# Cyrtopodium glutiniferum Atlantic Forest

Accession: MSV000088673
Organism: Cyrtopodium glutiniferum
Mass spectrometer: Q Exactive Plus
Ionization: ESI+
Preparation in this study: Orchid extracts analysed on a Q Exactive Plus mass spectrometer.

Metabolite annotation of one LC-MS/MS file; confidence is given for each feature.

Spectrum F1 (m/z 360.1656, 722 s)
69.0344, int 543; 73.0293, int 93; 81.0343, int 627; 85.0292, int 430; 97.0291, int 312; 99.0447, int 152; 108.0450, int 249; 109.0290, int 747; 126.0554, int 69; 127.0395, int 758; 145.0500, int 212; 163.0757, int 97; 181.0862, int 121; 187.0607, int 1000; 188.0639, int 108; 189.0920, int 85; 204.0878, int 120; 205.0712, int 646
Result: Ion formula C16H26NO8+; adduct and structure open. Confidence 1.00.
Fragment ions: 69.0344 = C4H5O+ | 73.0293 = C3H5O2+ | 81.0343 = C5H5O+ | 85.0292 = C4H5O2+ | 97.0291 = C5H5O2+ | 99.0447 = C5H7O2+ | 109.0290 = C6H5O2+ | 127.0395 = C6H7O3+ | 145.0500 = C6H9O4+ | 163.0757 = C10H11O2+ | 181.0862 = C10H13O3+ | 187.0607 = C8H11O5+ | 189.0920 = C12H13O2+ | 204.0878 = C8H14NO5+ | 205.0712 = C8H13O6+

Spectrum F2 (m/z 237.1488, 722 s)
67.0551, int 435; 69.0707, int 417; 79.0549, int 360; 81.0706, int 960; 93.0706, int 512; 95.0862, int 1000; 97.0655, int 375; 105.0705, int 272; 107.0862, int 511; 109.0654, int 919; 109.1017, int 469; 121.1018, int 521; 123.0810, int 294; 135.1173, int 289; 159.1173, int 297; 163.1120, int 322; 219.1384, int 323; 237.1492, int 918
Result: Ion formula C14H21O3+; adduct and structure open. Confidence 1.00.
Fragment ions: 67.0551 = C5H7+ | 69.0707 = C5H9+ | 79.0549 = C6H7+ | 81.0706 = C6H9+ | 93.0706 = C7H9+ | 95.0862 = C7H11+ | 97.0655 = C6H9O+ | 105.0705 = C8H9+ | 107.0862 = C8H11+ | 109.0654 = C7H9O+ | 109.1017 = C8H13+ | 121.1018 = C9H13+ | 123.0810 = C8H11O+ | 135.1173 = C10H15+ | 159.1173 = C12H15+ loss of C2H6O3 | 163.1120 = C11H15O+ loss of C3H6O2 | 219.1384 = C14H19O2+ loss of H2O | 237.1492 = C14H21O3+ (precursor)

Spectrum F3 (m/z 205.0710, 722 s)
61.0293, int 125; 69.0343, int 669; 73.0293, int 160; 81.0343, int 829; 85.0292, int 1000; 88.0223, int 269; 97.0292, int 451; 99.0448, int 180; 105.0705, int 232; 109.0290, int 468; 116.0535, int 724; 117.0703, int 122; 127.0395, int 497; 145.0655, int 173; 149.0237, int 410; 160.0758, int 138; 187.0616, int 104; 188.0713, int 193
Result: Ion formula C8H13O6+; adduct and structure open. Confidence 0.99. May be an in-source fragment of F1.
Fragment ions: 61.0293 = C2H5O2+ | 69.0343 = C4H5O+ | 73.0293 = C3H5O2+ | 81.0343 = C5H5O+ | 85.0292 = C4H5O2+ | 97.0292 = C5H5O2+ | 99.0448 = C5H7O2+ | 109.0290 = C6H5O2+ loss of C2H8O4 | 127.0395 = C6H7O3+ loss of C2H6O3 | 187.0616 = C8H11O5+ loss of H2O

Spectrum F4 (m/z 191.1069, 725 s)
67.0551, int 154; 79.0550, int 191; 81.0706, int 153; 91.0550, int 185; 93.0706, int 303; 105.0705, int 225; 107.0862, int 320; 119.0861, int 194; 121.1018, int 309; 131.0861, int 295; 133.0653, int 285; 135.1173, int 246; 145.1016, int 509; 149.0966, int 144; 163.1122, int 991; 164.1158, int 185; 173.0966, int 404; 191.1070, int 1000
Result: Ion formula C12H15O2+; adduct and structure open. Confidence 1.00.
Fragment ions: 67.0551 = C5H7+ | 79.0550 = C6H7+ | 81.0706 = C6H9+ | 91.0550 = C7H7+ | 93.0706 = C7H9+ loss of C5H6O2 | 105.0705 = C8H9+ loss of C4H6O2 | 107.0862 = C8H11+ loss of C4H4O2 | 119.0861 = C9H11+ loss of C3H4O2 | 121.1018 = C9H13+ loss of C3H2O2 | 131.0861 = C10H11+ loss of C2H4O2 | 133.0653 = C9H9O+ loss of C3H6O | 135.1173 = C10H15+ loss of C2O2 | 145.1016 = C11H13+ loss of CH2O2 | 149.0966 = C10H13O+ loss of C2H2O | 163.1122 = C11H15O+ loss of CO | 173.0966 = C12H13O+ loss of H2O | 191.1070 = C12H15O2+ (precursor)

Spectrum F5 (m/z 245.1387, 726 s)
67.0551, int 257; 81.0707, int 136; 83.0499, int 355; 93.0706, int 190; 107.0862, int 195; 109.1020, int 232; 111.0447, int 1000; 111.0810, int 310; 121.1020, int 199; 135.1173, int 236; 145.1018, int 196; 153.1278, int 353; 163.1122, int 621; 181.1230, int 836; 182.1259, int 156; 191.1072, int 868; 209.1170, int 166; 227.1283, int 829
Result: C12H21O5+; most likely C12H20O5 as [M+H]+. No structure assigned. Confidence 0.98.
Fragment ions: 67.0551 = C5H7+ | 81.0707 = C6H9+ | 83.0499 = C5H7O+ | 93.0706 = C7H9+ | 107.0862 = C8H11+ | 109.1020 = C8H13+ | 111.0447 = C6H7O2+ | 111.0810 = C7H11O+ | 121.1020 = C9H13+ | 135.1173 = C10H15+ | 145.1018 = C11H13+ | 153.1278 = C10H17O+ loss of C2H4O4 | 163.1122 = C11H15O+ loss of CH6O4 | 181.1230 = C11H17O2+ loss of CH2O2 + H2O | 191.1072 = C12H15O2+ loss of 3 H2O | 227.1283 = C12H19O4+ loss of H2O
Ranked candidates for C12H20O5 [M+H]+: 4-Oxododecanedioic acid, O=C(O)CCCCCCCC(=O)CCC(=O)O (0.18) | none of these (0.82)

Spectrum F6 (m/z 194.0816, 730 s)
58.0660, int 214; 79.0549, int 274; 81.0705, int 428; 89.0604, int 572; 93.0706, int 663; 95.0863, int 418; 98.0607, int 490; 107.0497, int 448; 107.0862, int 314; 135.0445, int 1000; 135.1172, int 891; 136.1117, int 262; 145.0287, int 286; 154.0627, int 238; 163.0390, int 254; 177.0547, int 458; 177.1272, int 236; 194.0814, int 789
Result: Ion formula C10H12NO3+; adduct and structure open. Confidence 0.98.
Fragment ions: 58.0660 = C3H8N+ | 79.0549 = C6H7+ | 81.0705 = C6H9+ | 89.0604 = C4H9O2+ | 93.0706 = C7H9+ | 95.0863 = C7H11+ loss of C3HNO3 | 98.0607 = C5H8NO+ loss of C5H4O2 | 107.0497 = C7H7O+ loss of C3H5NO2 | 107.0862 = C8H11+ loss of C2HNO3 | 135.0445 = C8H7O2+ loss of C2H5NO | 145.0287 = C9H5O2+ loss of CH7NO | 154.0627 = C8H10O3+• | 163.0390 = C9H7O3+ loss of CH5N | 177.0547 = C10H9O3+ loss of NH3 | 194.0814 = C10H12NO3+ (precursor)

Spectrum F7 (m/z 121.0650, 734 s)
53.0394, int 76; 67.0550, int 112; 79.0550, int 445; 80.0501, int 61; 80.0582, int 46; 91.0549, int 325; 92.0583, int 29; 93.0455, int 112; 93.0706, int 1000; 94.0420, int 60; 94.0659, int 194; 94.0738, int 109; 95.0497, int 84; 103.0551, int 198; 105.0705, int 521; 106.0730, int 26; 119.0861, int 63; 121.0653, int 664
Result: Ion formula C8H9O+; adduct and structure open. May be an in-source fragment. Confidence 1.00.
Fragment ions: 53.0394 = C4H5+ loss of C4H4O | 67.0550 = C5H7+ loss of C3H2O | 79.0550 = C6H7+ loss of C2H2O | 91.0549 = C7H7+ loss of CH2O | 93.0706 = C7H9+ loss of CO | 95.0497 = C6H7O+ loss of C2H2 | 103.0551 = C8H7+ loss of H2O | 121.0653 = C8H9O+ (precursor)

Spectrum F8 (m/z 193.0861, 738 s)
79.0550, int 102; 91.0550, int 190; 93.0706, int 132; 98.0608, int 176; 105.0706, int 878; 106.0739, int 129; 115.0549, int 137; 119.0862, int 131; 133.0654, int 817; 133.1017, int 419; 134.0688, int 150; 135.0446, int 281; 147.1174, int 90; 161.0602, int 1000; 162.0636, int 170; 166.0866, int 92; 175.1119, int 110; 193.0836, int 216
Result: Ion formula C11H13O3+; adduct and structure open. Confidence 1.00.
Fragment ions: 79.0550 = C6H7+ | 91.0550 = C7H7+ | 93.0706 = C7H9+ | 105.0706 = C8H9+ loss of C3H4O3 | 115.0549 = C9H7+ loss of C2H6O3 | 119.0862 = C9H11+ loss of C2H2O3 | 133.0654 = C9H9O+ loss of C2H4O2 | 135.0446 = C8H7O2+ loss of C3H6O | 161.0602 = C10H9O2+ loss of CH4O

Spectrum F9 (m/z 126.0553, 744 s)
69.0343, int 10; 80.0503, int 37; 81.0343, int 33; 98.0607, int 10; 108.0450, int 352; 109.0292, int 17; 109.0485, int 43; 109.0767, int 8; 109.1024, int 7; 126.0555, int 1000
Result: Ion formula C6H8NO2+; adduct and structure open. Confidence 1.00.
Fragment ions: 80.0503 = C5H6N+ loss of CH2O2 | 81.0343 = C5H5O+ loss of CH3NO | 108.0450 = C6H6NO+ loss of H2O | 109.0292 = C6H5O2+ loss of NH3 | 126.0555 = C6H8NO2+ (precursor)

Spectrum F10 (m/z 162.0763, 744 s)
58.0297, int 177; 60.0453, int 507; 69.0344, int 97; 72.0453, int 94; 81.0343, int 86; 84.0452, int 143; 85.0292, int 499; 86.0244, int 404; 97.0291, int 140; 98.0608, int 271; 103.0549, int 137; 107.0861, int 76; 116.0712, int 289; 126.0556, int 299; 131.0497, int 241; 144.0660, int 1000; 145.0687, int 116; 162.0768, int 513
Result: Ion formula C6H12NO4+; adduct and structure open. Confidence 1.00.
Fragment ions: 58.0297 = C2H4NO+ | 60.0453 = C2H6NO+ | 69.0344 = C4H5O+ loss of C2H7NO3 | 72.0453 = C3H6NO+ loss of C3H6O3 | 81.0343 = C5H5O+ loss of CH7NO3 | 84.0452 = C4H6NO+ loss of C2H6O3 | 85.0292 = C4H5O2+ loss of C2H7NO2 | 86.0244 = C3H4NO2+ loss of C3H8O2 | 97.0291 = C5H5O2+ loss of CH7NO2 | 98.0608 = C5H8NO+ loss of CH2O2 + H2O | 116.0712 = C5H10NO2+ loss of CH2O2 | 126.0556 = C6H8NO2+ loss of 2 H2O | 144.0660 = C6H10NO3+ loss of H2O | 162.0768 = C6H12NO4+ (precursor)
Ranked candidates: 2-amino-3,4,5,6-tetrahydroxyhexanal, NC(C=O)C(O)C(O)C(O)CO as [M+H-H2O]+ (0.11) | Glucosamine, NC1C(O)OC(CO)C(O)C1O as [M+H-H2O]+ (0.05) | 3-amino-2,3-dideoxy-scyllo-inosose, NC1CC(=O)C(O)C(O)C1O as [M+H]+ (0.03) | none of these (0.81)

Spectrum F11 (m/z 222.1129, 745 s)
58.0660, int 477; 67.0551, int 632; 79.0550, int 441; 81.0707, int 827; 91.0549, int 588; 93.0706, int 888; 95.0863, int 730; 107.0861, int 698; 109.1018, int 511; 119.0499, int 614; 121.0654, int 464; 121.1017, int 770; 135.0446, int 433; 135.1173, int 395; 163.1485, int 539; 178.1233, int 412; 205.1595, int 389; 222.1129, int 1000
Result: Ion formula C12H16NO3+; adduct and structure open. Confidence 0.98.
Fragment ions: 58.0660 = C3H8N+ | 67.0551 = C5H7+ | 79.0550 = C6H7+ | 81.0707 = C6H9+ | 91.0549 = C7H7+ | 93.0706 = C7H9+ | 95.0863 = C7H11+ | 107.0861 = C8H11+ | 109.1018 = C8H13+ | 119.0499 = C8H7O+ | 121.0654 = C8H9O+ | 121.1017 = C9H13+ | 135.0446 = C8H7O2+ loss of C4H9NO | 135.1173 = C10H15+ loss of C2HNO3 | 178.1233 = C11H16NO+ loss of CO2 | 222.1129 = C12H16NO3+ (precursor)

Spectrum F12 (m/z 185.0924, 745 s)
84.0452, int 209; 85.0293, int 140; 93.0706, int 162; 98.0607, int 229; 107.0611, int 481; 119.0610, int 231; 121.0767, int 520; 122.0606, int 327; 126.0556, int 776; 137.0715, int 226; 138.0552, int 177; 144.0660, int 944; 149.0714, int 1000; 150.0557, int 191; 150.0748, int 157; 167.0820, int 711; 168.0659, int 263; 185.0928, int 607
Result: Ion formula C8H13N2O3+; adduct and structure open. Confidence 0.99.
Fragment ions: 84.0452 = C4H6NO+ | 85.0293 = C4H5O2+ | 93.0706 = C7H9+ loss of CH4N2O3 | 98.0607 = C5H8NO+ loss of C3H5NO2 | 107.0611 = C6H7N2+ loss of C2H6O3 | 119.0610 = C7H7N2+ loss of CH6O3 | 121.0767 = C7H9N2+ loss of CH2O2 + H2O | 122.0606 = C7H8NO+ loss of CH5NO2 | 126.0556 = C6H8NO2+ loss of C2H5NO | 137.0715 = C7H9N2O+ loss of CH4O2 | 138.0552 = C7H8NO2+ loss of CH5NO | 144.0660 = C6H10NO3+ loss of C2H3N | 149.0714 = C8H9N2O+ loss of 2 H2O | 150.0557 = C8H8NO2+ loss of H2O + NH3 | 167.0820 = C8H11N2O2+ loss of H2O | 168.0659 = C8H10NO3+ loss of NH3 | 185.0928 = C8H13N2O3+ (precursor)

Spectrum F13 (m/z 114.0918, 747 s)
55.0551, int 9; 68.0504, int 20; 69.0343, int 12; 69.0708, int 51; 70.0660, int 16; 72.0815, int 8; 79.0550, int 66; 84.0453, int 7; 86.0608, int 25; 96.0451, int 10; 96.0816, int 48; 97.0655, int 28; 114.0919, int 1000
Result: Ion formula C6H12NO+; adduct and structure open. Confidence 1.00.
Fragment ions: 55.0551 = C4H7+ loss of C2H5NO | 68.0504 = C4H6N+ loss of C2H6O | 69.0343 = C4H5O+ loss of C2H7N | 69.0708 = C5H9+ loss of CH3NO | 70.0660 = C4H8N+ loss of C2H4O | 72.0815 = C4H10N+ loss of C2H2O | 79.0550 = C6H7+ loss of H2O + NH3 | 84.0453 = C4H6NO+ loss of C2H6 | 86.0608 = C4H8NO+ loss of C2H4 | 96.0816 = C6H10N+ loss of H2O | 97.0655 = C6H9O+ loss of NH3 | 114.0919 = C6H12NO+ (precursor)

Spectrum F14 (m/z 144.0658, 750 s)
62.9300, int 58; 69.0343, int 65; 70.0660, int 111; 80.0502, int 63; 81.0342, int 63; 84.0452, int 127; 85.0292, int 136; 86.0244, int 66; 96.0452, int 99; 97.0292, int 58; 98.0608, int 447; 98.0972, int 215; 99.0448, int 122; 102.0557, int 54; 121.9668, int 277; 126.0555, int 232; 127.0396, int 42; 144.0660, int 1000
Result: Ion formula C6H10NO3+; adduct and structure open. Confidence 1.00.
Fragment ions: 69.0343 = C4H5O+ loss of C2H5NO2 | 70.0660 = C4H8N+ loss of C2H2O3 | 80.0502 = C5H6N+ loss of CH2O2 + H2O | 81.0342 = C5H5O+ loss of CH5NO2 | 84.0452 = C4H6NO+ loss of C2H4O2 | 85.0292 = C4H5O2+ loss of C2H5NO | 86.0244 = C3H4NO2+ loss of C3H6O | 96.0452 = C5H6NO+ loss of CH4O2 | 97.0292 = C5H5O2+ loss of CH5NO | 98.0608 = C5H8NO+ loss of CH2O2 | 99.0448 = C5H7O2+ loss of CH3NO | 102.0557 = C4H8NO2+ loss of C2H2O | 126.0555 = C6H8NO2+ loss of H2O | 127.0396 = C6H7O3+ loss of NH3 | 144.0660 = C6H10NO3+ (precursor)

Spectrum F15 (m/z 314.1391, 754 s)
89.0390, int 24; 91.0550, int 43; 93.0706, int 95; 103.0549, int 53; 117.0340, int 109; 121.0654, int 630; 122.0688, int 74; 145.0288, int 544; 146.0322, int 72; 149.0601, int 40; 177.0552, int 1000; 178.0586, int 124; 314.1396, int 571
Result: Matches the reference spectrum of feruloyltyramine. Formula C18H19NO4, ion [M+H]+, structure COc1cc(C=CC(=O)NCCc2ccc(O)cc2)ccc1O.
Fragment ions: 89.0390 = C7H5+ | 91.0550 = C7H7+ benzyl/tropylium | 93.0706 = C7H9+ | 103.0549 = C8H7+ | 117.0340 = C8H5O+ | 121.0654 = C8H9O+ (*CCc1ccc(O)cc1) | 145.0288 = C9H5O2+ | 149.0601 = C9H9O2+ (*C=Cc1ccc(O)c(OC)c1) | 177.0552 = C10H9O3+ feruloyl acylium | 314.1396 = C18H20NO4+ (precursor)

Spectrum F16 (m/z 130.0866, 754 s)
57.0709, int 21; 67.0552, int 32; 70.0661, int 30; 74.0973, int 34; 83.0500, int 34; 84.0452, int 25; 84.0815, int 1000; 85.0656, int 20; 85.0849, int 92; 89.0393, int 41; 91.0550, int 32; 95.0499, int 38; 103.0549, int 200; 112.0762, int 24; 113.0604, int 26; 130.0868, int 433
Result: C6H12NO2+; most likely C6H11NO2 as [M+H]+. No structure assigned. Confidence 0.91.
Fragment ions: 84.0815 = C5H10N+ loss of CH2O2 | 130.0868 = C6H12NO2+ (precursor)

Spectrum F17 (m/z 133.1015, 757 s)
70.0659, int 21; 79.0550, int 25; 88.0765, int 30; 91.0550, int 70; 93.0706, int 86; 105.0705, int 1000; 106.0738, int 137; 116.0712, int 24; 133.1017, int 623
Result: Ion formula C10H13+; adduct and structure open. Confidence 1.00.
Fragment ions: 91.0550 = C7H7+ loss of C3H6 | 93.0706 = C7H9+ loss of C3H4 | 105.0705 = C8H9+ loss of C2H4 | 133.1017 = C10H13+ (precursor)

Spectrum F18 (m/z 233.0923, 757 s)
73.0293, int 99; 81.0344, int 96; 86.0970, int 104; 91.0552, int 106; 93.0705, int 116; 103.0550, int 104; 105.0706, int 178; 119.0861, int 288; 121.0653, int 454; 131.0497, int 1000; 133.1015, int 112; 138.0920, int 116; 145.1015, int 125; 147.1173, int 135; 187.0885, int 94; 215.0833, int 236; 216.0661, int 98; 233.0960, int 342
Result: Ion formula probably C12H13N2O3+. Confidence 0.67.
Fragment ions: 73.0293 = C3H5O2+ | 81.0344 = C5H5O+ | 91.0552 = C7H7+ | 93.0705 = C7H9+ | 103.0550 = C8H7+ | 105.0706 = C8H9+ | 119.0861 = C9H11+ | 121.0653 = C8H9O+ | 131.0497 = C9H7O+ | 133.1015 = C10H13+ loss of C2N2O3 | 145.1015 = C11H13+ loss of CN2O3 | 187.0885 = C11H11N2O+ loss of CH2O2 | 215.0833 = C12H11N2O2+ loss of H2O | 216.0661 = C12H10NO3+ loss of NH3 | 233.0960 = C12H13N2O3+ (precursor)

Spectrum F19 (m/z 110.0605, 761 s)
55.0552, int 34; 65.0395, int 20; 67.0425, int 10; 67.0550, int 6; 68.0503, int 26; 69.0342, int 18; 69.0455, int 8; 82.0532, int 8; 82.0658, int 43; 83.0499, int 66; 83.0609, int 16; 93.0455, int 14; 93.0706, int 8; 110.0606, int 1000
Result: Ion formula C6H8NO+; adduct and structure open. Confidence 0.95.
Fragment ions: 55.0552 = C4H7+ loss of C2HNO | 65.0395 = C5H5+ loss of CH3NO | 67.0550 = C5H7+ loss of HNCO | 68.0503 = C4H6N+ loss of C2H2O | 69.0342 = C4H5O+ loss of C2H3N | 82.0658 = C5H8N+ loss of CO | 83.0499 = C5H7O+ loss of HCN | 110.0606 = C6H8NO+ (precursor)

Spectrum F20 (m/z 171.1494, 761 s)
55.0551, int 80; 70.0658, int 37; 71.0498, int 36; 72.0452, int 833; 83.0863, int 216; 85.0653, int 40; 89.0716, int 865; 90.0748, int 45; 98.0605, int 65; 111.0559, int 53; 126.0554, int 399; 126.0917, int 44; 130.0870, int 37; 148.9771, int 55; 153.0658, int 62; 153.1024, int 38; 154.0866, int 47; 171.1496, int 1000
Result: C9H19N2O+; most likely C9H18N2O as [M+H]+. No structure assigned. Confidence 0.95.
Fragment ions: 55.0551 = C4H7+ | 70.0658 = C4H8N+ | 71.0498 = C4H7O+ | 72.0452 = C3H6NO+ loss of C6H13N | 83.0863 = C6H11+ loss of C3H8N2O | 85.0653 = C5H9O+ loss of C4H10N2 | 89.0716 = C3H9N2O+ loss of C6H10 | 98.0605 = C5H8NO+ loss of C4H11N | 126.0917 = C7H12NO+ loss of C2H7N | 171.1496 = C9H19N2O+ (precursor)
Ranked candidates for C9H18N2O [M+H]+: 3-Cyclohexyl-1,1-dimethylurea, CN(C)C(=O)NC1CCCCC1 (0.20) | none of these (0.80)

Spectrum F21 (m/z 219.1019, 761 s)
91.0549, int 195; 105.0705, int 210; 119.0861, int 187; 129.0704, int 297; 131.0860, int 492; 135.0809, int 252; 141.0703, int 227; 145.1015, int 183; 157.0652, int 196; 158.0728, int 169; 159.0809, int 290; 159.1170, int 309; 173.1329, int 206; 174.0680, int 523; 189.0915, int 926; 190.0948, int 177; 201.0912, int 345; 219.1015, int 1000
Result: Ion formula C13H15O3+; adduct and structure open. Confidence 1.00.
Fragment ions: 91.0549 = C7H7+ | 105.0705 = C8H9+ | 119.0861 = C9H11+ | 129.0704 = C10H9+ loss of C3H6O3 | 131.0860 = C10H11+ loss of C3H4O3 | 135.0809 = C9H11O+ loss of C4H4O2 | 141.0703 = C11H9+ loss of C2H6O3 | 145.1015 = C11H13+ loss of C2H2O3 | 157.0652 = C11H9O+ loss of C2H6O2 | 158.0728 = C11H10O+• | 159.0809 = C11H11O+ loss of C2H4O2 | 174.0680 = C11H10O2+• | 189.0915 = C12H13O2+ loss of CH2O | 201.0912 = C13H13O2+ loss of H2O | 219.1015 = C13H15O3+ (precursor)

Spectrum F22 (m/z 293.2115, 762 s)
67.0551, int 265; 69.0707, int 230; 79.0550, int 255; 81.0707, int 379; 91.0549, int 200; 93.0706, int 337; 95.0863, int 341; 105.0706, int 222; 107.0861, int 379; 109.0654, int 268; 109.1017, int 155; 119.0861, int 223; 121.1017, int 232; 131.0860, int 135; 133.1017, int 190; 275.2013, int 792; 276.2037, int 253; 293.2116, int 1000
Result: Ion formula C18H29O3+; adduct and structure open. Class: Fatty Acyls. Confidence 1.00.
Fragment ions: 67.0551 = C5H7+ | 69.0707 = C5H9+ | 79.0550 = C6H7+ | 81.0707 = C6H9+ | 91.0549 = C7H7+ | 93.0706 = C7H9+ | 95.0863 = C7H11+ | 105.0706 = C8H9+ | 107.0861 = C8H11+ | 109.0654 = C7H9O+ | 109.1017 = C8H13+ | 119.0861 = C9H11+ | 121.1017 = C9H13+ | 131.0860 = C10H11+ | 133.1017 = C10H13+ | 275.2013 = C18H27O2+ loss of H2O | 293.2116 = C18H29O3+ (precursor)

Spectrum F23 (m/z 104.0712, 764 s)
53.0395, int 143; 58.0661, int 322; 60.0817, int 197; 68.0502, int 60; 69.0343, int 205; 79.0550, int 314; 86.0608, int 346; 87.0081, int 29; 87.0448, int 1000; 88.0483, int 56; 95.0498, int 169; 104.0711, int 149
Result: C4H10NO2+; most likely C4H9NO2 as [M+H]+. No structure assigned. Confidence 0.99.
Fragment ions: 58.0661 = C3H8N+ loss of CH2O2 | 60.0817 = C3H10N+ loss of CO2 | 68.0502 = C4H6N+ loss of 2 H2O | 69.0343 = C4H5O+ loss of H2O + NH3 | 86.0608 = C4H8NO+ loss of H2O | 87.0448 = C4H7O2+ loss of NH3 | 104.0711 = C4H10NO2+ (precursor)
Ranked candidates for C4H9NO2 [M+H]+: gamma-Aminobutyric acid, NCCCC(=O)O (0.16) | none of these (0.84)

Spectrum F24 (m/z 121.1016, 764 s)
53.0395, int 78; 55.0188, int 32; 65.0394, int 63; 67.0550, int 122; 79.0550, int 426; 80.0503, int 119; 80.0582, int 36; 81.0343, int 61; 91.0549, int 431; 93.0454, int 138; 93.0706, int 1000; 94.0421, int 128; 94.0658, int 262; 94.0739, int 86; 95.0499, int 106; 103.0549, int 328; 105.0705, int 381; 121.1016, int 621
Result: Ion formula C9H13+; adduct and structure open. Confidence 0.96.
Fragment ions: 53.0395 = C4H5+ loss of C5H8 | 65.0394 = C5H5+ loss of C4H8 | 67.0550 = C5H7+ loss of C4H6 | 79.0550 = C6H7+ loss of C3H6 | 91.0549 = C7H7+ loss of C2H6 | 93.0706 = C7H9+ loss of C2H4 | 105.0705 = C8H9+ loss of CH4 | 121.1016 = C9H13+ (precursor)

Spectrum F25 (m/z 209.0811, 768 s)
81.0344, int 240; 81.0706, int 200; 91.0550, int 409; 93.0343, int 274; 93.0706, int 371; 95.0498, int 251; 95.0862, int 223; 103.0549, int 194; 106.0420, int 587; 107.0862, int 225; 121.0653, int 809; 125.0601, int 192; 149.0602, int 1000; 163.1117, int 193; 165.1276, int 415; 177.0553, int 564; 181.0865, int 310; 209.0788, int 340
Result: Ion formula C11H13O4+; adduct and structure open. Confidence 1.00.
Fragment ions: 81.0344 = C5H5O+ | 81.0706 = C6H9+ | 91.0550 = C7H7+ | 93.0343 = C6H5O+ | 93.0706 = C7H9+ | 95.0498 = C6H7O+ | 95.0862 = C7H11+ | 103.0549 = C8H7+ | 106.0420 = C7H6O+• | 107.0862 = C8H11+ | 121.0653 = C8H9O+ loss of C3H4O3 | 125.0601 = C7H9O2+ loss of C4H4O2 | 149.0602 = C9H9O2+ loss of C2H4O2 | 177.0553 = C10H9O3+ loss of CH4O | 181.0865 = C10H13O3+ loss of CO

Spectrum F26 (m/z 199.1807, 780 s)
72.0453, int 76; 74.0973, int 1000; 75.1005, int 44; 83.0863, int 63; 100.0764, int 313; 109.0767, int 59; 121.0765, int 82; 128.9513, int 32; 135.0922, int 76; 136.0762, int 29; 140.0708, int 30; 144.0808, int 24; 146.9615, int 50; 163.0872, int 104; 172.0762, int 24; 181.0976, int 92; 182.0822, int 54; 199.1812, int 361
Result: C11H23N2O+; most likely C11H22N2O as [M+H]+. No structure assigned. Confidence 0.97.
Fragment ions: 72.0453 = C3H6NO+ | 74.0973 = C4H12N+ | 83.0863 = C6H11+ | 100.0764 = C5H10NO+ loss of C6H13N | 109.0767 = C6H9N2+ loss of C5H14O | 199.1812 = C11H23N2O+ (precursor)
Ranked candidates for C11H22N2O [M+H]+: 3-cyclohexyl-1,1-diethylurea, CCN(CC)C(=O)NC1CCCCC1 (0.17) | 3-(cyclopentylmethyl)-1,1-diethylurea, CCN(CC)C(=O)NCC1CCCC1 (0.05) | none of these (0.78)

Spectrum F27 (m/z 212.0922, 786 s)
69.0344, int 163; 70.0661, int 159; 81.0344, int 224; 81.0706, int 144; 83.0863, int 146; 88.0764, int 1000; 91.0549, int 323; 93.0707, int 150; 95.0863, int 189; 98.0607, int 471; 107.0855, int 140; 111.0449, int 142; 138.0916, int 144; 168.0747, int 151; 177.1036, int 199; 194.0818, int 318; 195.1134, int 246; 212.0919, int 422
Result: Ion formula C10H14NO4+; adduct and structure open. Confidence 0.99.
Fragment ions: 69.0344 = C4H5O+ | 70.0661 = C4H8N+ | 81.0344 = C5H5O+ | 81.0706 = C6H9+ | 83.0863 = C6H11+ | 88.0764 = C4H10NO+ | 91.0549 = C7H7+ | 93.0707 = C7H9+ | 95.0863 = C7H11+ | 98.0607 = C5H8NO+ | 107.0855 = C8H11+ | 111.0449 = C6H7O2+ | 138.0916 = C8H12NO+ loss of C2H2O3 | 194.0818 = C10H12NO3+ loss of H2O | 212.0919 = C10H14NO4+ (precursor)

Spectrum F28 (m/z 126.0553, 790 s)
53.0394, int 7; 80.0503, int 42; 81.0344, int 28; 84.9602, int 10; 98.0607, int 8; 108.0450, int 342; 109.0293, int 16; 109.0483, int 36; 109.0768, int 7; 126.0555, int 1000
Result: Ion formula C6H8NO2+; adduct and structure open. Confidence 1.00.
Fragment ions: 80.0503 = C5H6N+ loss of CH2O2 | 81.0344 = C5H5O+ loss of CH3NO | 108.0450 = C6H6NO+ loss of H2O | 109.0293 = C6H5O2+ loss of NH3 | 126.0555 = C6H8NO2+ (precursor)

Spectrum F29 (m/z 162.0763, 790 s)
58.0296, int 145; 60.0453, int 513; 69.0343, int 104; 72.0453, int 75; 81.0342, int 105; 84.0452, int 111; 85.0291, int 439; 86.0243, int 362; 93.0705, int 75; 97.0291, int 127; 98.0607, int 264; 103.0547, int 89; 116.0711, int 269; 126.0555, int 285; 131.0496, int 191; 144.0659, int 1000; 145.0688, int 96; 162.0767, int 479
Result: Ion formula C6H12NO4+; adduct and structure open. Confidence 1.00.
Fragment ions: 58.0296 = C2H4NO+ | 60.0453 = C2H6NO+ | 69.0343 = C4H5O+ loss of C2H7NO3 | 72.0453 = C3H6NO+ loss of C3H6O3 | 81.0342 = C5H5O+ loss of CH7NO3 | 84.0452 = C4H6NO+ loss of C2H6O3 | 85.0291 = C4H5O2+ loss of C2H7NO2 | 86.0243 = C3H4NO2+ loss of C3H8O2 | 97.0291 = C5H5O2+ loss of CH7NO2 | 98.0607 = C5H8NO+ loss of CH2O2 + H2O | 116.0711 = C5H10NO2+ loss of CH2O2 | 126.0555 = C6H8NO2+ loss of 2 H2O | 144.0659 = C6H10NO3+ loss of H2O | 162.0767 = C6H12NO4+ (precursor)
Ranked candidates: 2-amino-3,4,5,6-tetrahydroxyhexanal, NC(C=O)C(O)C(O)C(O)CO as [M+H-H2O]+ (0.11) | Glucosamine, NC1C(O)OC(CO)C(O)C1O as [M+H-H2O]+ (0.05) | 3-amino-2,3-dideoxy-scyllo-inosose, NC1CC(=O)C(O)C(O)C1O as [M+H]+ (0.03) | none of these (0.81)
